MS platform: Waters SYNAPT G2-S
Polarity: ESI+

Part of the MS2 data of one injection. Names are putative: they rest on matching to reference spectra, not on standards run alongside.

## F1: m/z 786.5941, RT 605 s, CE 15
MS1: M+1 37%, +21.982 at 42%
86.096 8 C5H12N+
124.999 5 C2H6O4P+
184.073 100 C5H15NO4P+
185.077 9
186.077 4
786.593 12 precursor
ID: PC 36:2, C44H84NO8P, [M+H]+; phosphatidylcholine by its class-specific fragments.

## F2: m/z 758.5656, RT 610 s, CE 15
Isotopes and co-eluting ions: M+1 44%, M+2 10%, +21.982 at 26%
86.096 8 C5H12N+
125.000 6 C2H6O4P+
184.073 100 C5H15NO4P+
185.076 5
758.566 24 precursor
ID: [M+H]+ of PC 34:2, C42H80NO8P. Estimated probability 0.99.

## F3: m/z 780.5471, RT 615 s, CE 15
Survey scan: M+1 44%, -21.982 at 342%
146.982 10 C2H5NaO4P+
184.073 6
575.500 17
576.502 7
597.483 49
598.486 22
599.490 4
721.474 33 C39H71NaO8P+
722.477 16
780.548 100 precursor
ID: The ion is C42H80NNaO8P+. Class: Glycerophospholipids. Estimated probability 0.98.

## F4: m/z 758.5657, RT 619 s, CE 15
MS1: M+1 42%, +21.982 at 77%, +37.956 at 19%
86.096 8 C5H12N+
125.000 6 C2H6O4P+
184.073 100 C5H15NO4P+
185.076 5
758.566 25 precursor
ID: [M+H]+ of PC 34:2, C42H80NO8P. Estimated probability 0.99.

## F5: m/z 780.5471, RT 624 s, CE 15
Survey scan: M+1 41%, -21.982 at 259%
146.982 9 C2H5NaO4P+
184.073 5
575.501 16
576.503 7
597.481 45
598.486 21
599.492 5
721.474 34 C39H71NaO8P+
722.477 18 C38H70NNaO8P+
780.547 100 precursor
ID: The ion is C42H80NNaO8P+. Class: Glycerophospholipids. Estimated probability 0.98.

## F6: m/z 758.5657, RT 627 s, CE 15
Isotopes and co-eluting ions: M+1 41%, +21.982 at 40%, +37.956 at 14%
86.096 8 C5H12N+
125.000 6 C2H6O4P+
184.073 100 C5H15NO4P+
185.076 6
758.565 28 precursor
ID: [M+H]+ of PC 34:2, C42H80NO8P. Estimated probability 0.99.

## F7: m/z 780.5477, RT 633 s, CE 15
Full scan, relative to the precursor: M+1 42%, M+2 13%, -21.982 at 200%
146.982 8 C2H5NaO4P+
184.073 9
575.500 17
576.507 5
597.482 47
598.486 18
599.490 5
721.475 36 C39H71NaO8P+
722.474 13 C38H70NNaO8P+
780.548 100 precursor
ID: The ion is C42H80NNaO8P+. Class: Glycerophospholipids. Estimated probability 0.98.

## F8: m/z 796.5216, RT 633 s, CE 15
162.956 4 C2H5KO4P+
184.073 14
184.078 3
613.463 4
617.645 4
737.439 12
737.452 32 C39H71KO8P+
738.451 19 C38H70KNO8P+
739.450 12
796.520 100 precursor
ID: [M+K]+ of PC 34:2, C42H80NO8P. Another ion of the same compound would help confirm this. Estimated probability 0.91.

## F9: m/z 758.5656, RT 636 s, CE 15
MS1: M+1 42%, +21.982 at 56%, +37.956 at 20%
86.096 10 C5H12N+
125.000 6 C2H6O4P+
184.073 100 C5H15NO4P+
185.076 6
758.565 24 precursor
ID: [M+H]+ of PC 34:2, C42H80NO8P. Estimated probability 0.99.

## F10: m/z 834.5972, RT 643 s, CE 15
86.096 7 C5H12N+
125.000 6 C2H6O4P+
184.073 100 C5H15NO4P+
834.596 36 precursor
ID: [M+H]+ of PC 40:6, C48H84NO8P. Estimated probability 0.97.

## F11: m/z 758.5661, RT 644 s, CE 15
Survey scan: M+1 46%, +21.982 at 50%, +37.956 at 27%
86.096 11 C5H12N+
125.000 7 C2H6O4P+
184.073 100 C5H15NO4P+
185.077 6
758.564 26 precursor
ID: [M+H]+ of PC 34:2, C42H80NO8P (rule-based lipid annotation).

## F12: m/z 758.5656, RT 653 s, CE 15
86.097 6 C5H12N+
125.001 6 C2H6O4P+
184.073 100 C5H15NO4P+
185.078 4
758.568 25 precursor
ID: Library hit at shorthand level: PC 34:2 | C42H80NO8P | [M+H]+. Sum composition; the individual chains are not resolved. Belongs to phosphatidylcholine.

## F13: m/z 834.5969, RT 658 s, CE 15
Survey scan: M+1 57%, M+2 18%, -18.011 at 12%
86.097 9 C5H12N+
125.000 4
184.073 100 C5H15NO4P+
185.077 7
834.599 30 precursor
ID: [M+H]+ of PC 40:6, C48H84NO8P (rule-based lipid annotation). Sum composition; the individual chains are not resolved.

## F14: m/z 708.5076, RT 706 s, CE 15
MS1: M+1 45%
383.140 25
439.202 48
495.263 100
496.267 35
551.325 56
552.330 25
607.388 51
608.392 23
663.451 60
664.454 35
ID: Unassigned.

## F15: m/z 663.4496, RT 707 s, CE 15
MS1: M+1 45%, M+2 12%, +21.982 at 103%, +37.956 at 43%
327.077 23 C18H16O4P+
383.139 33 C22H24O4P+
439.201 56 C26H32O4P+
440.204 15
495.264 100 C30H40O4P+
496.267 32
551.325 43 C34H48O4P+
552.329 17
607.388 38 C38H56O4P+
663.452 21 precursor
ID: Level 2: Tris(2,4-di-tert-butylphenyl)phosphate | C42H63O4P | [M+H]+ | CC(C)(C)c1ccc(OP(=O)(Oc2ccc(C(C)(C)C)cc2C(C)(C)C)Oc2ccc(C(C)(C)C)cc2C(C)(C)C)c(C(C)(C)C)c1. Belongs to Organic acids and derivatives / Organic phosphoric acids and derivatives. Possibly an in-source product of F14.

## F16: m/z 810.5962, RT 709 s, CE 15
86.097 6 C5H12N+
125.000 9 C2H6O4P+
184.073 100 C5H15NO4P+
185.077 5
810.595 42 precursor
ID: Ion C46H85NO8P+, likely [M+H]+ of C46H84NO8P; structure open. Class: Glycerophospholipids. Estimated probability 0.94.

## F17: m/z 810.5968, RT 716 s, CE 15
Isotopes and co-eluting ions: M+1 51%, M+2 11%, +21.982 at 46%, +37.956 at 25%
86.096 8 C5H12N+
125.000 11 C2H6O4P+
184.073 100 C5H15NO4P+
185.074 4
810.595 36 precursor
ID: Fragments are those of a phosphatidylcholine. Mass fits PC 38:4, C46H84NO8P, as [M+H]+. Sum composition; the individual chains are not resolved.

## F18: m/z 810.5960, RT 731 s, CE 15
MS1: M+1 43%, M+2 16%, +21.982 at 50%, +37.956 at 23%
86.096 11 C5H12N+
125.000 5 C2H6O4P+
184.073 100 C5H15NO4P+
185.076 5
810.590 17
810.605 15 precursor
ID: Level 3: PC 38:4 | C46H84NO8P | [M+H]+. Sum composition; the individual chains are not resolved.

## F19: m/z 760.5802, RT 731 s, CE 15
86.097 8 C5H12N+
125.000 9 C2H6O4P+
184.073 100 C5H15NO4P+
185.078 3
760.579 22 precursor
ID: Ion C42H83NO8P+, likely [M+H]+ of C42H82NO8P; structure open. Class: Glycerophospholipids. Estimated probability 0.92.

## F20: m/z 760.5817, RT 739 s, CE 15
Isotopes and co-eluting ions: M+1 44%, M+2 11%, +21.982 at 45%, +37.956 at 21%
86.096 9 C5H12N+
125.000 6 C2H6O4P+
184.073 100 C5H15NO4P+
185.077 6
760.583 21 precursor
ID: Ion C42H83NO8P+, likely [M+H]+ of C42H82NO8P; structure open. Class: Glycerophospholipids. Estimated probability 0.94.

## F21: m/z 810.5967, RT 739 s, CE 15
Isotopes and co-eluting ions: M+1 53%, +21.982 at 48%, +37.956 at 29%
86.096 10 C5H12N+
125.000 7 C2H6O4P+
184.073 100 C5H15NO4P+
185.076 7
810.596 41 precursor
ID: [M+H]+ of PC 38:4, C46H84NO8P (rule-based lipid annotation). Only the total of carbons and double bonds is known.

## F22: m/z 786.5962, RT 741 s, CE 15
86.097 8 C5H12N+
184.073 100 C5H15NO4P+
408.843 4
696.824 3
786.596 15 precursor
ID: The ion is C44H85NO8P+. Class: Glycerophospholipids. Estimated probability 0.99.

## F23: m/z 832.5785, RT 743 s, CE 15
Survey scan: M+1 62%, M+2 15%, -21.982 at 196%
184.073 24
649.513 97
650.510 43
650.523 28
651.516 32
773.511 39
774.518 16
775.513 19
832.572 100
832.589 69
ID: No confident match or formula.

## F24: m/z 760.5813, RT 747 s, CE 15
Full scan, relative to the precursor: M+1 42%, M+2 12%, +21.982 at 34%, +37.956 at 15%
86.097 7 C5H12N+
125.000 7 C2H6O4P+
184.073 100 C5H15NO4P+
185.076 6
760.582 26 precursor
ID: phosphatidylcholine; PC 34:1; C42H82NO8P; [M+H]+.

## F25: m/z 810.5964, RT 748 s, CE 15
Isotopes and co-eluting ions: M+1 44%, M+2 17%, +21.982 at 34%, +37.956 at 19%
86.096 8 C5H12N+
125.001 5 C2H6O4P+
184.073 100 C5H15NO4P+
185.075 3
810.596 27 precursor
ID: [M+H]+ of PC 38:4, C46H84NO8P (rule-based lipid annotation).

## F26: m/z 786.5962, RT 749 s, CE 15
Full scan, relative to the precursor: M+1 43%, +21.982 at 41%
86.097 9 C5H12N+
125.001 4 C2H6O4P+
184.073 100 C5H15NO4P+
185.077 5
786.588 9
786.606 11 precursor
ID: Lipid: PC 36:2 (C44H84NO8P, [M+H]+). Only the total of carbons and double bonds is known.

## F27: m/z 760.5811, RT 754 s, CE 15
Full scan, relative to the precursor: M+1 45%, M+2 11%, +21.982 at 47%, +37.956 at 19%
86.097 9 C5H12N+
124.999 7 C2H6O4P+
184.073 100 C5H15NO4P+
185.076 6
760.580 27 precursor
ID: Ion C42H83NO8P+, likely [M+H]+ of C42H82NO8P; structure open. Class: Glycerophospholipids. Estimated probability 0.94.

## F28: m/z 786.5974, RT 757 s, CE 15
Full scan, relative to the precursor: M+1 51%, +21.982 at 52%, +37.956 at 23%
86.096 7 C5H12N+
125.000 7 C2H6O4P+
184.073 100 C5H15NO4P+
185.075 4
786.596 29 precursor
ID: PC 36:2, C44H84NO8P, [M+H]+; phosphatidylcholine by its class-specific fragments.

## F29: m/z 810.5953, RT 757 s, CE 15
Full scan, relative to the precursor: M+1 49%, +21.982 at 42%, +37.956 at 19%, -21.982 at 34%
86.097 7 C5H12N+
125.000 8 C2H6O4P+
184.073 100 C5H15NO4P+
185.077 6
810.594 38 precursor
ID: [M+H]+ of PC 38:4, C46H84NO8P (rule-based lipid annotation). Only the total of carbons and double bonds is known.

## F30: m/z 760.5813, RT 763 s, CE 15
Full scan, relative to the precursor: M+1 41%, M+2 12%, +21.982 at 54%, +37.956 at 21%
86.096 9 C5H12N+
125.000 7 C2H6O4P+
184.073 100 C5H15NO4P+
185.076 5
760.580 27 precursor
ID: Lipid: PC 34:1 (C42H82NO8P, [M+H]+). Only the total of carbons and double bonds is known.
